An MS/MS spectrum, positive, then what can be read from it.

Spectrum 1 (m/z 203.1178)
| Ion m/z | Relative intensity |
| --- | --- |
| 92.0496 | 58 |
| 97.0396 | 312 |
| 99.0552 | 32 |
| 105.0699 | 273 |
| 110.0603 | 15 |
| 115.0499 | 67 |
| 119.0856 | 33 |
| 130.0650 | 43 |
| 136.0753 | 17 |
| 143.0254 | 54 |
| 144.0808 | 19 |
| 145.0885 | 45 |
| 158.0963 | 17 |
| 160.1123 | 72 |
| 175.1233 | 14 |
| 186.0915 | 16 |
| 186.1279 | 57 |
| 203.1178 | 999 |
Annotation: The ion is C12H15N2O+. Eluted at 2.6 min.
Annotated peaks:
92.0496 C6H6N+
97.0396 C4H5N2O+
99.0552 C4H7N2O+
105.0699 C8H9+ loss of C4H6N2O
110.0603 C6H8NO+ loss of C6H7N
119.0856 C9H11+ loss of C3H4N2O
130.0650 C9H8N+ loss of C3H7NO
136.0753 C8H10NO+ loss of C4H5N
144.0808 C10H10N+ loss of C2H5NO
145.0885 C10H11N+•
158.0963 C11H12N+ loss of CH3NO
160.1123 C11H14N+ loss of HNCO
175.1233 C11H15N2+ loss of CO
186.0915 C12H12NO+ loss of NH3
203.1178 precursor

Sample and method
Organism: Homo sapiens
Acquired on: Q Exactive
Preparation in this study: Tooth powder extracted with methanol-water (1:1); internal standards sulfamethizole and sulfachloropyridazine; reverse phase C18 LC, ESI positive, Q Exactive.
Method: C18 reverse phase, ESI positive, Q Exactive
Extract: methanol-water (1:1)
Clinical group: no disease reported
Material: tooth powder
Project: phase2 1000 teeth
Repository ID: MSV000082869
